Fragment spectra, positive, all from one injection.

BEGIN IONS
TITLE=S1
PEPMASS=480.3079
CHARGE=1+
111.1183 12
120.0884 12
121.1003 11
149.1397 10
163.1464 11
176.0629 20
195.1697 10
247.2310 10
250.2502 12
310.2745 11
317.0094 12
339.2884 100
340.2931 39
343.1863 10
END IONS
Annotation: Fragments are those of a lysophosphatidylethanolamine. Mass fits LPE 18:1, C23H46NO7P, as [M+H]+. Double-bond position and branching are not determined. RT = 6.7 min.
Annotated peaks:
343.1863: C14H32O7P+
339.2884: C21H39O3+
310.2745: C19H36NO2+
250.2502: C17H32N+
163.1464: C12H19+
121.1003: C9H13+

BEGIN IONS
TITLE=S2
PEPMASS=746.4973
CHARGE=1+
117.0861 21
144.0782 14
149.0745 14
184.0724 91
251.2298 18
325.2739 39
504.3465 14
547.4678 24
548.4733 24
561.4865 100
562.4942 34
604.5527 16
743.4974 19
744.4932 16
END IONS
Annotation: PS 33:2, C39H72NO10P, [M+H]+; phosphatidylserine by its class-specific fragments. RT = 9.4 min.
Annotated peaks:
562.4942: C32H69NO4P+
561.4865: C36H65O4+
547.4678: C35H63O4+
504.3465: C26H51NO6P+
325.2739: C20H37O3+

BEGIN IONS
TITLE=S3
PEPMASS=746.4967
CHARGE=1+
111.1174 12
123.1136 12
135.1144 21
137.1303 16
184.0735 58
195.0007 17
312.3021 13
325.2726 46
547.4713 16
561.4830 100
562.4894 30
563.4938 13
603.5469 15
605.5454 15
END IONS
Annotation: Lipid: PS 33:2 (C39H72NO10P, [M+H]+). RT = 9.5 min.
Annotated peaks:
562.4894: C32H69NO4P+
561.4830: C36H65O4+
547.4713: C35H63O4+
325.2726: C20H37O3+
111.1174: C8H15+

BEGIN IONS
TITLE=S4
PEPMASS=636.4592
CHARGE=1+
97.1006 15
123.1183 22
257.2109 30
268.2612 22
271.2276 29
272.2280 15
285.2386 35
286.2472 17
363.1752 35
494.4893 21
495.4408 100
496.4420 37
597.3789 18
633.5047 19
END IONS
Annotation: PE 28:0, C33H66NO8P, [M+H]+; phosphatidylethanolamine by its class-specific fragments. RT = 10.4 min.
Annotated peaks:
495.4408: C31H59O4+
494.4893: C32H64NO2+
271.2276: C16H31O3+
268.2612: C17H34NO+
257.2109: C15H29O3+
97.1006: C7H13+

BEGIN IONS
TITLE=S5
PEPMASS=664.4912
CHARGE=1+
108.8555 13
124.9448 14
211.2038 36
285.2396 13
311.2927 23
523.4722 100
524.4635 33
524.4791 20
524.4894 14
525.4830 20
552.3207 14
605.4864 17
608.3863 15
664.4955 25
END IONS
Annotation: Fragments are those of a phosphatidylethanolamine. Mass fits PE 30:0, C35H70NO8P, as [M+H]+. RT = 11.1 min.
Annotated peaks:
664.4955: C35H71NO8P+ (precursor)
605.4864: C34H70O6P+ (loss of CHNO2)
525.4830: C33H65O4+
524.4635: C32H62NO4+
523.4722: C33H63O4+
311.2927: C20H39O2+
285.2396: C17H33O3+
211.2038: C14H27O+

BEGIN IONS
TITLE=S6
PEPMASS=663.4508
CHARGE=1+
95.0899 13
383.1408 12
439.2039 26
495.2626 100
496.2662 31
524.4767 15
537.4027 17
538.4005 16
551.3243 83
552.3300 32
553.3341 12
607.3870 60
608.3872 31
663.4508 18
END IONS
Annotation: Tentative: Tris(2,4-di-tert-butylphenyl)phosphate (C42H63O4P, [M+H]+), CC(C)(C)c1ccc(OP(=O)(Oc2ccc(C(C)(C)C)cc2C(C)(C)C)Oc2ccc(C(C)(C)C)cc2C(C)(C)C)c(C(C)(C)C)c1, or a close isomer. Belongs to Organic acids and derivatives > Organic phosphoric acids and derivatives. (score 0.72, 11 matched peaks). RT = 12.9 min.
Annotated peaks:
663.4508: C42H64O4P+ (precursor)
607.3870: C38H56O4P+ (loss of C4H8)
551.3243: C34H48O4P+
495.2626: C30H40O4P+
439.2039: C26H32O4P+
383.1408: C22H24O4P+

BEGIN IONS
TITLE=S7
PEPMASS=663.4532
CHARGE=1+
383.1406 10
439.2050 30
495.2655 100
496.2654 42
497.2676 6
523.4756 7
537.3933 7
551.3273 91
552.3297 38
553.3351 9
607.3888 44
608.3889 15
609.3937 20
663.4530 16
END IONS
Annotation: C42H63O4P, [M+H]+: Tris(2,4-di-tert-butylphenyl)phosphate or an isomer (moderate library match). CC(C)(C)c1ccc(OP(=O)(Oc2ccc(C(C)(C)C)cc2C(C)(C)C)Oc2ccc(C(C)(C)C)cc2C(C)(C)C)c(C(C)(C)C)c1. (Organic phosphoric acids and derivatives). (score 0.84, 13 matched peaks). RT = 12.9 min.
Annotated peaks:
663.4530: C42H64O4P+ (precursor)
607.3888: C38H56O4P+ (loss of C4H8)
551.3273: C34H48O4P+
495.2655: C30H40O4P+
439.2050: C26H32O4P+
383.1406: C22H24O4P+

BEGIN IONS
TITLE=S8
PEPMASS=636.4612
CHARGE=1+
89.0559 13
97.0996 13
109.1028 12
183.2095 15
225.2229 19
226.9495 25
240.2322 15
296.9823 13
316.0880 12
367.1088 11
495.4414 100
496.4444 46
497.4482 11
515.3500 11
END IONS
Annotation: Fragments are those of a phosphatidylethanolamine. Mass fits PE 28:0, C33H66NO8P, as [M+H]+. RT = 13.1 min.
Annotated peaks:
495.4414: C31H59O4+
240.2322: C15H30NO+
183.2095: C13H27+
97.0996: C7H13+

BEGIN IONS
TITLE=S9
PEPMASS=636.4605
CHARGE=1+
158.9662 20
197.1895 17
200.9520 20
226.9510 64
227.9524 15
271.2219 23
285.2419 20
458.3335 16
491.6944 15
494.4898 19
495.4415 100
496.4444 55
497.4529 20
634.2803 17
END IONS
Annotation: Lipid: PE 28:0 (C33H66NO8P, [M+H]+). RT = 13.2 min.
Annotated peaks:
497.4529: C31H61O4+
495.4415: C31H59O4+
494.4898: C32H64NO2+
285.2419: C17H33O3+
197.1895: C13H25O+

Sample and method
Species named by the depositors: Homo sapiens
Acquired on: maXis
Preparation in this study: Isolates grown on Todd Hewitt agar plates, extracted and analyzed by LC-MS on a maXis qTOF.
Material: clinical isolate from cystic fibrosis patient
Medium: Todd Hewitt agar
Title: CF Strains Todd Hewitt Agar
Accession: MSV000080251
